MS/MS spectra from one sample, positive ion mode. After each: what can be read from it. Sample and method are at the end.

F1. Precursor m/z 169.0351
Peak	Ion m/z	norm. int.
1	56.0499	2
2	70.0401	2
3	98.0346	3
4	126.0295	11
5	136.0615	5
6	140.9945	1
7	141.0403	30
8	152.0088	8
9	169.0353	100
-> Level 2: Uric acid | C5H4N4O3 | [M+H]+ | O=c1[nH]c(=O)c2[nH]c(=O)[nH]c2[nH]1. Compound class: Imidazopyrimidines. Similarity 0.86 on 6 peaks. Eluted at 20 s.
Annotated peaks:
  98.0346 C3H4N3O+ (C2HNO2 lost)
  126.0295 C4H4N3O2+ (HNCO lost)
  141.0403 C4H5N4O2+ (CO lost)
  169.0353 C5H5N4O3+ precursor

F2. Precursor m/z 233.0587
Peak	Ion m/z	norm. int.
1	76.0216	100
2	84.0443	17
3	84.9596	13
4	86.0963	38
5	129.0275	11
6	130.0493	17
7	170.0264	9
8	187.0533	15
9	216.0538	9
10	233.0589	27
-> Composition C8H13N2O4S+; not identified further. Likely class: Carboxylic acids and derivatives. Estimated probability 0.98. Eluted at 22 s.
Annotated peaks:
  76.0216 C2H6NS+ (C6H7NO4 lost)
  84.0443 C4H6NO+ (C4H7NO3S lost)
  86.0963 C5H12N+ (C3HNO4S lost)
  130.0493 C5H8NO3+ (C3H5NOS lost)
  170.0264 C7H8NO2S+ (CH5NO2 lost)
  187.0533 C7H11N2O2S+ (CH2O2 lost)
  233.0589 C8H13N2O4S+ precursor

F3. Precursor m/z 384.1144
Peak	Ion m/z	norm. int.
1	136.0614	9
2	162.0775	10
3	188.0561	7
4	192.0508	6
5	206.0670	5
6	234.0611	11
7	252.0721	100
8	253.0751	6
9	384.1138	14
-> Putatively S-N6-succinyladenosine (C14H17N5O8, [M+H]+): O=C(O)CC(Nc1ncnc2c1ncn2C1OC(CO)C(O)C1O)C(=O)O. (Nucleosides, nucleotides, and analogues > Purine nucleosides). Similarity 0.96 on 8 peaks. Eluted at 35 s.
Annotated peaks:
  136.0614 C5H6N5+ protonated adenine
  162.0775 C7H8N5+
  188.0561 C8H6N5O+ (C6H12O7 lost)
  206.0670 C8H8N5O2+ (C6H10O6 lost)
  252.0721 C9H10N5O4+ (piece *n1cnc2c(NC(CC(=O)O)C(=O)O)ncnc21)
  384.1138 C14H18N5O8+ precursor

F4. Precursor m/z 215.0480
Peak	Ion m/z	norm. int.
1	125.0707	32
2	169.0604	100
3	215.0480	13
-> Best ion formula, uncertain: C8H11N2O3S+. Estimated probability 0.80. Eluted at 27 s.
Annotated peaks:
  125.0707 C6H9N2O+ (C2H2O2S lost)
  169.0604 C7H9N2O3+ (CH2S lost)
  215.0480 C8H11N2O3S+ precursor

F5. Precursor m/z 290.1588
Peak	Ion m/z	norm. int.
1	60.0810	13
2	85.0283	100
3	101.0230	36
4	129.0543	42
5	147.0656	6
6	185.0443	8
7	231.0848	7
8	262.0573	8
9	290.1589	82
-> [M+H]+ of CAR 6:1;O2, C13H23NO6 (rule-based lipid annotation). The places of the oxygens and of any double bond are not determined. Eluted at 55 s.
Annotated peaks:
  60.0810 C3H10N+
  85.0283 C4H5O2+
  101.0230 C4H5O3+ (C9H19NO3 lost)
  129.0543 C6H9O3+ (C7H15NO3 lost)
  147.0656 C6H11O4+ (C7H13NO2 lost)
  290.1589 C13H24NO6+ precursor

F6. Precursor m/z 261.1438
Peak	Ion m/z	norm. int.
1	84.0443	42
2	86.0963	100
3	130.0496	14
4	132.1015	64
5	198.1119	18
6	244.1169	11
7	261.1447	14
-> Putatively gamma-Glutamylleucine (C11H20N2O5, [M+H]+): CC(C)CC(N=C(O)CCC(N)C(=O)O)C(=O)O No standard was run, so an isomer is possible. Class: Organic acids and derivatives > Carboxylic acids and derivatives. Eluted at 60 s.
Annotated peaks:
  84.0443 C4H6NO+ (C7H15NO4 lost)
  86.0963 C5H12N+ (C6H9NO5 lost)
  130.0496 C5H8NO3+ (C6H13NO2 lost)
  132.1015 C6H14NO2+ (C5H7NO3 lost)
  198.1119 C10H16NO3+ (CH5NO2 lost)
  244.1169 C11H18NO5+ (NH3 lost)
  261.1447 C11H21N2O5+ precursor

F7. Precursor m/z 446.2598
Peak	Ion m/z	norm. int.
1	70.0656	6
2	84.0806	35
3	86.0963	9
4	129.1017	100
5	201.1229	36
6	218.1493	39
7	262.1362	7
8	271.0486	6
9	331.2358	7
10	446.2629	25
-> Ion C19H36N5O7+, likely [M+H]+ of C19H35N5O7; structure open. Likely class: Polypeptides. Estimated probability 0.98. Eluted at 31 s.
Annotated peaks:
  70.0656 C4H8N+
  84.0806 C5H10N+
  86.0963 C5H12N+
  129.1017 C6H13N2O+
  201.1229 C9H17N2O3+
  218.1493 C9H20N3O3+
  446.2629 C19H36N5O7+ precursor

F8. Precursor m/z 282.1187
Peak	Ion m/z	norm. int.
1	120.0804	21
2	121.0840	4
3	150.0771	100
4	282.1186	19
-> Composition C11H16N5O4+; not identified further. Likely class: Purine nucleosides. Estimated probability 1.00. Eluted at 27 s.
Annotated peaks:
  120.0804 C8H10N+ (C3H6N4O4 lost)
  150.0771 C6H8N5+ (C5H8O4 lost)
  282.1186 C11H16N5O4+ precursor

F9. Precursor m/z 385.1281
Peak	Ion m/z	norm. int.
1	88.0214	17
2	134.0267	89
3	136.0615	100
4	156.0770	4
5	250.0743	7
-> [M+H]+ of S-adenosylhomocysteine (C14H20N6O5S); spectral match. Nc1ncnc2c1ncn2C1OC(CSCCC(N)C(=O)O)C(O)C1O. Compound class: 5-deoxyribonucleosides. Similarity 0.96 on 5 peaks. Eluted at 21 s.
Annotated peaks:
  88.0214 C3H6NS+
  134.0267 C4H8NO2S+ (piece *SCCC(N)C(=O)O)
  136.0615 C5H6N5+ protonated adenine

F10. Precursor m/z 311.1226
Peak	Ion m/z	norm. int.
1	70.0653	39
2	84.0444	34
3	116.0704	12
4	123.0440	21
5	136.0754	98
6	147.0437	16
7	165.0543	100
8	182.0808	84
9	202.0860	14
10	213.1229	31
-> Neutral formula C14H18N2O6 ([M+H]+); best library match Glutamyltyrosine, SMILES NC(CCC(O)=NC(Cc1ccc(O)cc1)C(=O)O)C(=O)O. Class: Carboxylic acids and derivatives. Eluted at 32 s.
Annotated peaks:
  84.0444 C4H6NO+
  123.0440 C7H7O2+ (C7H12N2O4 lost)
  136.0754 C8H10NO+ tyrosine immonium
  147.0437 C9H7O2+ (C5H12N2O4 lost)
  165.0543 C9H9O3+ (piece *C(Cc1ccc(O)cc1)C(=O)O)
  182.0808 C9H12NO3+ (C5H7NO3 lost)
  202.0860 C12H12NO2+ (C2H7NO4 lost)

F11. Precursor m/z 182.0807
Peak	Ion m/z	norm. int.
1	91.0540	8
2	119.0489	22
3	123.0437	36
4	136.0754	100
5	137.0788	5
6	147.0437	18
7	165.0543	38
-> C9H11NO3, seen as [M+H]+. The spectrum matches Tyrosine, NC(Cc1ccc(O)cc1)C(=O)O (MSI level 2). Class: Organic acids and derivatives / Carboxylic acids and derivatives. Eluted at 21 s.
Annotated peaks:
  91.0540 C7H7+ (C2H5NO3 lost)
  119.0489 C8H7O+ (CH5NO2 lost)
  123.0437 C7H7O2+ (C2H5NO lost)
  136.0754 C8H10NO+ (CH2O2 lost)
  147.0437 C9H7O2+ (H2O + NH3 lost)
  165.0543 C9H9O3+ (NH3 lost)

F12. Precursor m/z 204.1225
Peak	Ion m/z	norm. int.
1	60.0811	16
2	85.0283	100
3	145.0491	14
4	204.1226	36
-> Composition C9H18NO4+; not identified further. Likely class: Carboxylic acids and derivatives. Estimated probability 1.00. Eluted at 17 s.
Annotated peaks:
  60.0811 C3H10N+ (C6H8O4 lost)
  85.0283 C4H5O2+ (C5H13NO2 lost)
  145.0491 C6H9O4+ (C3H9N lost)
  204.1226 C9H18NO4+ precursor

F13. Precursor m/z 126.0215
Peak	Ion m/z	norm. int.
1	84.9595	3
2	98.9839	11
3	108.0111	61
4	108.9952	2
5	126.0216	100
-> Best structure, with high confidence: Taurine, NCCS(=O)(=O)O (C2H7NO3S, [M+H]+). Likely class: Organic sulfonic acids and derivatives. Estimated probability 0.94. Eluted at 20 s.
Ranked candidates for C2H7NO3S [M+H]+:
  Taurine, NCCS(=O)(=O)O, p=0.94
  none of these, p=0.06
Annotated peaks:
  108.0111 C2H6NO2S+ (H2O lost)
  108.9952 C2H5O3S+ (NH3 lost)
  126.0216 C2H8NO3S+ precursor

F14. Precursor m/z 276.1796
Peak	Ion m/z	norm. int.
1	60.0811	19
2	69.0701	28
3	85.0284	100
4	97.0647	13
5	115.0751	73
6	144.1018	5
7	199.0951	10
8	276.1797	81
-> CAR 6:0;O, C13H25NO5, [M+H]+; acylcarnitine by its class-specific fragments. Eluted at 29 s.
Annotated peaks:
  60.0811 C3H10N+
  69.0701 C5H9+
  85.0284 C4H5O2+ (C9H21NO3 lost)
  97.0647 C6H9O+ (C7H17NO4 lost)
  115.0751 C6H11O2+ (C7H15NO3 lost)
  144.1018 C7H14NO2+ (C6H12O3 lost)
  199.0951 C10H15O4+ (C3H11NO lost)
  276.1797 C13H26NO5+ precursor

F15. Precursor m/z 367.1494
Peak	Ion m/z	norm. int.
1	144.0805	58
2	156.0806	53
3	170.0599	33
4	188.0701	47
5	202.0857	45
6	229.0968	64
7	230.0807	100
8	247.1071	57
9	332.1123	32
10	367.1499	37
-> Formula only (level 4): C17H22N2O7, [M+H]+. Eluted at 28 s.
Annotated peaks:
  144.0805 C10H10N+
  156.0806 C11H10N+
  170.0599 C11H8NO+ (C6H15NO6 lost)
  188.0701 C11H10NO2+ (C6H13NO5 lost)
  202.0857 C12H12NO2+ (C5H11NO5 lost)
  229.0968 C13H13N2O2+ (C4H10O5 lost)
  230.0807 C13H12NO3+ (C4H11NO4 lost)
  247.1071 C13H15N2O3+ (C4H8O4 lost)
  332.1123 C17H18NO6+ (H2O + NH3 lost)
  367.1499 C17H23N2O7+ precursor

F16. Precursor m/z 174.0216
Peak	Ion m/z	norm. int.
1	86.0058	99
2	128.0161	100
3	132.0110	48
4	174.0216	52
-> Ion C6H8NO3S+, likely [M+H]+ of C6H7NO3S; structure open. Estimated probability 0.78. Eluted at 69 s.
Ranked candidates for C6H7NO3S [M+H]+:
  CC(=O)C1=NC(C(=O)O)CS1 (in silico), p=0.21
  7-oxo-4-thia-1-azabicyclo[3.2.0]heptane-2-carboxylic acid, O=C(O)C1CSC2CC(=O)N21, p=0.07
  none of these, p=0.72
Annotated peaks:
  86.0058 C3H4NS+ (C3H4O3 lost)
  128.0161 C5H6NOS+ (CH2O2 lost)
  132.0110 C4H6NO2S+ (C2H2O lost)
  174.0216 C6H8NO3S+ precursor

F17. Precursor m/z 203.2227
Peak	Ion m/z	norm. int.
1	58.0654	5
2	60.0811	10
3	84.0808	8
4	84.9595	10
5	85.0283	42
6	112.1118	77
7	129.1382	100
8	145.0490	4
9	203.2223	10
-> Spermine, C10H26N4, [M+H]+, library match (level 2). SMILES NCCCNCCCCNCCCN. (Organic nitrogen compounds > Organonitrogen compounds). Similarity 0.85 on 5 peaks. Eluted at 43 s.
Annotated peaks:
  58.0654 C3H8N+ (C7H19N3 lost)
  84.0808 C5H10N+ (C5H17N3 lost)
  129.1382 C7H17N2+ (piece *CCCCNCCCN)
  203.2223 C10H27N4+ precursor

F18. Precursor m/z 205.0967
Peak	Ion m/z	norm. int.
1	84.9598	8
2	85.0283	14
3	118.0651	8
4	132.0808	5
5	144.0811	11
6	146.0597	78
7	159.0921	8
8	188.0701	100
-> C11H12N2O2, seen as [M+H]+. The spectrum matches Tryptophan, NC(Cc1c[nH]c2ccccc12)C(=O)O (MSI level 2). The isomer O=C(O)CNCc1c[nH]c2ccccc12 fits about as well. Class: Organoheterocyclic compounds / Indoles and derivatives. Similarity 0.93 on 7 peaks. Eluted at 51 s.
Annotated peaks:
  118.0651 C8H8N+ (C3H5NO2 lost)
  132.0808 C9H10N+ (C2H3NO2 lost)
  144.0811 C10H10N+ (CH3NO2 lost)
  146.0597 C9H8NO+ (C2H5NO lost)
  159.0921 C10H11N2+ (CH2O2 lost)
  188.0701 C11H10NO2+ (NH3 lost)

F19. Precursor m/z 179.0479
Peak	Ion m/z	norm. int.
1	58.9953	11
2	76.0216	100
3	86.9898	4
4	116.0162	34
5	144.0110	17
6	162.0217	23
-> Neutral formula C5H10N2O3S ([M+H]+); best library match Cys-gly, SMILES NC(CS)C(O)=NCC(=O)O. A positional isomer or stereoisomer could give the same spectrum. Belongs to Organic acids and derivatives > Carboxylic acids and derivatives. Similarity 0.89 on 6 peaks. Eluted at 20 s.
Annotated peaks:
  58.9953 C2H3S+ (C3H8N2O3 lost)
  76.0216 C2H6NS+ (C3H5NO3 lost)
  86.9898 C3H3OS+ (C2H8N2O2 lost)
  116.0162 C4H6NOS+ (CH5NO2 lost)
  144.0110 C5H6NO2S+ (H2O + NH3 lost)
  162.0217 C5H8NO3S+ (NH3 lost)

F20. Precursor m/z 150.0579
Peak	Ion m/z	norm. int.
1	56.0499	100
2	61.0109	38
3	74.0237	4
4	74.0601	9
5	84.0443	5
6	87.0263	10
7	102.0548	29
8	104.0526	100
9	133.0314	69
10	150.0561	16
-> Methionine, C5H11NO2S, [M+H]+, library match (level 2). SMILES NC(CCSC)C(=O)O. Belongs to Organic acids and derivatives / Carboxylic acids and derivatives. Eluted at 20 s.
Annotated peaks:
  56.0499 C3H6N+ (C2H6O2S lost)
  61.0109 C2H5S+ (C3H7NO2 lost)
  74.0237 C2H4NO2+ (C3H8S lost)
  74.0601 C3H8NO+ (C2H4OS lost)
  84.0443 C4H6NO+ (CH6OS lost)
  87.0263 C4H7S+ (CH5NO2 lost)
  102.0548 C4H8NO2+ (CH4S lost)
  104.0526 C4H10NS+ (CH2O2 lost)
  133.0314 C5H9O2S+ (NH3 lost)

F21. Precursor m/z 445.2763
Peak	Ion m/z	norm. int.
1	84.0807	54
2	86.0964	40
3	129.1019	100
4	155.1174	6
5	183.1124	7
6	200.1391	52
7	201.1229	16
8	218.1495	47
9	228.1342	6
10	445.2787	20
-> Ion C19H37N6O6+, likely [M+H]+ of C19H36N6O6; structure open. Likely class: Polypeptides. Estimated probability 0.99. Eluted at 25 s.
Annotated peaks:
  84.0807 C5H10N+
  86.0964 C5H12N+
  129.1019 C6H13N2O+
  155.1174 C8H15N2O+
  183.1124 C9H15N2O2+
  200.1391 C9H18N3O2+
  201.1229 C9H17N2O3+
  218.1495 C9H20N3O3+
  228.1342 C10H18N3O3+
  445.2787 C19H37N6O6+ precursor

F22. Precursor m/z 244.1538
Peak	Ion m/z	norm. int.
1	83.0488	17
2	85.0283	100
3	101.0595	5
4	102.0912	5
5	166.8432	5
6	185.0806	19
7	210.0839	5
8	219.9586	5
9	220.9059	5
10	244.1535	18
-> Composition C12H22NO4+; not identified further. Likely class: Fatty Acyls. Estimated probability 1.00. Eluted at 74 s.
Annotated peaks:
  83.0488 C5H7O+ (C7H15NO3 lost)
  85.0283 C4H5O2+ (C8H17NO2 lost)
  101.0595 C5H9O2+ (C7H13NO2 lost)
  102.0912 C5H12NO+ (C7H10O3 lost)
  185.0806 C9H13O4+ (C3H9N lost)
  244.1535 C12H22NO4+ precursor

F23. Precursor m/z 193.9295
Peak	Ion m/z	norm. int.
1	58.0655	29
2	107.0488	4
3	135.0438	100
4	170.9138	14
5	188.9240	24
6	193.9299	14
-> No annotation. Eluted at 40 s.

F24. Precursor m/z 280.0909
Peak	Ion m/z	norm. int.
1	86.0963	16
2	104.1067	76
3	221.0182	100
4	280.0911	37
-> Best structure, with high confidence: Glycero-3-phosphocholine, C[N+](C)(C)CCOP(=O)([O-])OCC(O)CO (C8H20NO6P, [M+Na]+). Likely class: Glycerophospholipids. Estimated probability 0.98. Eluted at 16 s.
Ranked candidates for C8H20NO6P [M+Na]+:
  Glycero-3-phosphocholine, C[N+](C)(C)CCOP(=O)([O-])OCC(O)CO, p=0.98
  none of these, p=0.02
Annotated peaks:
  86.0963 C5H12N+ (C3H8NaO6P lost)
  104.1067 C5H14NO+ choline
  221.0182 C5H11NaO6P+ (piece *CCOP(=O)([O-])OCC(O)CO)
  280.0911 C8H20NNaO6P+ precursor

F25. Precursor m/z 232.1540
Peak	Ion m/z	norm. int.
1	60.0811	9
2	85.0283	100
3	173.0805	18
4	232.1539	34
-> Fragments are those of a acylcarnitine. Mass fits CAR 4:0, C11H21NO4, as [M+H]+. Eluted at 36 s.
Annotated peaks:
  60.0811 C3H10N+ (C8H12O4 lost)
  85.0283 C4H5O2+ (C7H17NO2 lost)
  173.0805 C8H13O4+ (C3H9N lost)
  232.1539 C11H22NO4+ precursor

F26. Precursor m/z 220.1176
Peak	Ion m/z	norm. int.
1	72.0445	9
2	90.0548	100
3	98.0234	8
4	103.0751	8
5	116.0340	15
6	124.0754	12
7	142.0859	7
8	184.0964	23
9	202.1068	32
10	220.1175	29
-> Level 2: pantothenic acid | C9H17NO5 | [M+H]+ | CC(C)(CO)C(O)C(=O)NCCC(=O)O. Class: Organic oxygen compounds > Organooxygen compounds. Eluted at 33 s.
Annotated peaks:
  72.0445 C3H6NO+ (C6H12O4 lost)
  90.0548 C3H8NO2+ (C6H10O3 lost)
  98.0234 C4H4NO2+ (C5H14O3 lost)
  103.0751 C5H11O2+ (piece *C(O)C(C)(C)CO)
  116.0340 C4H6NO3+ (piece *C(=O)NCCC(=O)O)
  124.0754 C7H10NO+ (C2H8O4 lost)
  142.0859 C7H12NO2+ (C2H6O3 lost)
  184.0964 C9H14NO3+ (2 H2O lost)
  202.1068 C9H16NO4+ (H2O lost)
  220.1175 C9H18NO5+ precursor

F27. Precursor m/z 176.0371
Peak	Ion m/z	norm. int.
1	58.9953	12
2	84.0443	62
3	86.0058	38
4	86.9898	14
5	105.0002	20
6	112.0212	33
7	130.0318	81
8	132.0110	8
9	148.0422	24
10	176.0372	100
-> Composition C6H10NO3S+; not identified further. Likely class: Carboxylic acids and derivatives. Estimated probability 1.00. Eluted at 22 s.
Annotated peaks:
  58.9953 C2H3S+ (C4H7NO3 lost)
  84.0443 C4H6NO+ (C2H4O2S lost)
  86.0058 C3H4NS+ (C3H6O3 lost)
  86.9898 C3H3OS+ (C3H7NO2 lost)
  105.0002 C3H5O2S+ (C3H5NO lost)
  112.0212 C5H6NS+ (CH2O2 + H2O lost)
  130.0318 C5H8NOS+ (CH2O2 lost)
  132.0110 C4H6NO2S+ (C2H4O lost)
  148.0422 C5H10NO2S+ (CO lost)
  176.0372 C6H10NO3S+ precursor

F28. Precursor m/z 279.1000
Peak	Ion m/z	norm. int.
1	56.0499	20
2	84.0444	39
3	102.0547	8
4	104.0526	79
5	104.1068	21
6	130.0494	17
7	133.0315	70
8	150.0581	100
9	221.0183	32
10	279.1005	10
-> [M+H]+, C10H18N2O5S, CSCCC(NC(=O)CCC(N)C(=O)O)C(=O)O, gamma-Glutamylmethionine [level 2]. Class: Carboxylic acids and derivatives. Eluted at 28 s.
Annotated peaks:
  56.0499 C3H6N+
  84.0444 C4H6NO+ (C6H13NO4S lost)
  102.0547 C4H8NO2+ (piece *CCC(N)C(=O)O)
  104.0526 C4H10NS+ (C6H9NO5 lost)
  130.0494 C5H8NO3+ (piece *C(=O)CCC(N)C(=O)O)
  133.0315 C5H9O2S+ (piece *C(CCSC)C(=O)O)
  150.0581 C5H12NO2S+ (piece *NC(CCSC)C(=O)O)
  279.1005 C10H19N2O5S+ precursor

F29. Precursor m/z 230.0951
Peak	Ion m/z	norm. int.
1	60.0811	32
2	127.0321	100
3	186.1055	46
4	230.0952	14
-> Putatively Ergothioneine (C9H15N3O2S, [M+H]+): C[N+](C)(C)C(Cc1c[nH]c(=S)[nH]1)C(=O)[O-]. Belongs to Carboxylic acids and derivatives. Eluted at 18 s.
Annotated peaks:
  60.0811 C3H10N+ protonated trimethylamine
  127.0321 C5H7N2S+ (C4H9NO2 lost)
  186.1055 C8H16N3S+ (CO2 lost)
  230.0952 C9H16N3O2S+ precursor

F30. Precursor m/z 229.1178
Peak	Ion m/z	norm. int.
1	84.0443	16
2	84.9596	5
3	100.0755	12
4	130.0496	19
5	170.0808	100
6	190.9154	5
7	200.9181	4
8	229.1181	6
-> Composition C10H17N2O4+; not identified further. Likely class: Carboxylic acids and derivatives. Estimated probability 0.94. Eluted at 63 s.
Annotated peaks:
  84.0443 C4H6NO+ (C6H11NO3 lost)
  100.0755 C5H10NO+ (C5H7NO3 lost)
  130.0496 C5H8NO3+ (C5H9NO lost)
  170.0808 C8H12NO3+ (C2H5NO lost)
  229.1181 C10H17N2O4+ precursor

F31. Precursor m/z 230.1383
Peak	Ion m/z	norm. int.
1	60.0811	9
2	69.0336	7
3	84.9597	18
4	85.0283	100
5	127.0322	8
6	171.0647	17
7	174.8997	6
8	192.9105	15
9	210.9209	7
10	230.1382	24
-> Fragments are those of a acylcarnitine. Mass fits CAR 4:1, C11H19NO4, as [M+H]+. Eluted at 32 s.
Annotated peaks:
  60.0811 C3H10N+ (C8H10O4 lost)
  69.0336 C4H5O+ (C7H15NO3 lost)
  85.0283 C4H5O2+ (C7H15NO2 lost)
  171.0647 C8H11O4+ (C3H9N lost)
  230.1382 C11H20NO4+ precursor

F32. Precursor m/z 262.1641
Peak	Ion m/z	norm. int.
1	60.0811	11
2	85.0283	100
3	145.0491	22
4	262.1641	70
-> CAR 5:0;O, C12H23NO5, [M+H]+; acylcarnitine by its class-specific fragments. Eluted at 23 s.
Annotated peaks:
  60.0811 C3H10N+
  85.0283 C4H5O2+ (C8H19NO3 lost)
  145.0491 C6H9O4+ (C6H15NO lost)
  262.1641 C12H24NO5+ precursor

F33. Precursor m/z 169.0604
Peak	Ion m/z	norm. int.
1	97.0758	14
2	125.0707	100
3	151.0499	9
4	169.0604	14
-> Composition C7H9N2O3+; not identified further. Estimated probability 1.00. Eluted at 27 s.
Annotated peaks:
  97.0758 C5H9N2+ (C2O3 lost)
  125.0707 C6H9N2O+ (CO2 lost)
  151.0499 C7H7N2O2+ (H2O lost)
  169.0604 C7H9N2O3+ precursor

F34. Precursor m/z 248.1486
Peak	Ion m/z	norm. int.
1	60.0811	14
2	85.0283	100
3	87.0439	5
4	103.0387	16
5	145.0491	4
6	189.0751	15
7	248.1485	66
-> [M+H]+ of CAR 4:0;O, C11H21NO5; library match, given at the level the spectrum supports. The places of the oxygens and of any double bond are not determined. Belongs to acylcarnitine. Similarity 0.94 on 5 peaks. Eluted at 21 s.
Annotated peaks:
  60.0811 C3H10N+ (C8H12O5 lost)
  85.0283 C4H5O2+ (C7H17NO3 lost)
  103.0387 C4H7O3+ (C7H15NO2 lost)
  189.0751 C8H13O5+ (C3H9N lost)
  248.1485 C11H22NO5+ precursor

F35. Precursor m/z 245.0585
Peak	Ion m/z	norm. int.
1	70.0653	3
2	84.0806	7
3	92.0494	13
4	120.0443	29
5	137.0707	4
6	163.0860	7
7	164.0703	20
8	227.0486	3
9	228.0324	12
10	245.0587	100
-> Ion C9H13N2O4S+, likely [M+H]+ of C9H12N2O4S; structure open. Estimated probability 0.96. Eluted at 31 s.
Annotated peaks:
  70.0653 C4H8N+ (C5H5NO4S lost)
  84.0806 C5H10N+ (C4H3NO4S lost)
  92.0494 C6H6N+ (C3H7NO4S lost)
  120.0443 C7H6NO+ (C2H7NO3S lost)
  137.0707 C7H9N2O+ (C2H4O3S lost)
  163.0860 C9H11N2O+ (H2O3S lost)
  164.0703 C9H10NO2+ (H3NO2S lost)
  227.0486 C9H11N2O3S+ (H2O lost)
  228.0324 C9H10NO4S+ (NH3 lost)
  245.0587 C9H13N2O4S+ precursor

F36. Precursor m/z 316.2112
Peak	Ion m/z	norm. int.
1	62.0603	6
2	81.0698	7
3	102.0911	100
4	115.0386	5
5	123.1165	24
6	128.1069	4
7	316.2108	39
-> Ion C16H30NO5+, likely [M+H]+ of C16H29NO5; structure open. Likely class: Fatty Acyls. Estimated probability 0.91. Eluted at 122 s.
Ranked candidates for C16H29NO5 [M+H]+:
  COC(=O)CCC(=O)OCCN1C(C)(C)CC(O)CC1(C)C, p=0.11
  CC1(C)CC(OC(=O)CCCC(=O)O)CC(C)(C)N1CCO (in silico), p=0.03
  COC(=O)CCC(=O)OC1CC(C)(C)N(CCO)C(C)(C)C1 (in silico), p=0.03
  none of these, p=0.83
Annotated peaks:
  62.0603 C2H8NO+
  81.0698 C6H9+
  102.0911 C5H12NO+
  115.0386 C5H7O3+
  123.1165 C9H15+ (C7H15NO5 lost)
  128.1069 C7H14NO+ (C9H16O4 lost)
  316.2108 C16H30NO5+ precursor

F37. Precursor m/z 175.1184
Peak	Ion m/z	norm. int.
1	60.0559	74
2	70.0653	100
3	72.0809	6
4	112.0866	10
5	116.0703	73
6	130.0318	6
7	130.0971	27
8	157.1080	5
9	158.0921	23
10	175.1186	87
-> Neutral formula C6H14N4O2 ([M+H]+); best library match Arginine, SMILES O=C(O)C(N)CCCNC(=N)N. Belongs to Carboxylic acids and derivatives. Eluted at 17 s.
Annotated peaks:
  70.0653 C4H8N+ (C2H7N3O2 lost)
  72.0809 C4H10N+ (C2H5N3O2 lost)
  112.0866 C5H10N3+ (CH5NO2 lost)
  116.0703 C5H10NO2+ (piece *CCCC(N)C(=O)O)
  130.0971 C5H12N3O+ (CH3NO lost)
  157.1080 C6H13N4O+ (H2O lost)
  158.0921 C6H12N3O2+ (NH3 lost)
  175.1186 C6H15N4O2+ precursor

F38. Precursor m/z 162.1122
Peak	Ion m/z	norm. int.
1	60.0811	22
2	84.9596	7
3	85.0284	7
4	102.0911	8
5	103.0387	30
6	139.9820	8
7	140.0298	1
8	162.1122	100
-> Composition C7H16NO3+; not identified further. Estimated probability 1.00. Eluted at 46 s.
Annotated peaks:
  60.0811 C3H10N+ (C4H6O3 lost)
  85.0284 C4H5O2+ (C3H11NO lost)
  102.0911 C5H12NO+ (C2H4O2 lost)
  103.0387 C4H7O3+ (C3H9N lost)
  162.1122 C7H16NO3+ precursor

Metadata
Species: Mus musculus
Instrument: Q Exactive
Preparation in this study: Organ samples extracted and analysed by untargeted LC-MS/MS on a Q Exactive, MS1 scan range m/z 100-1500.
Sex: female
Material: lung
Study: ABX 3D Mouse Plates 22-28
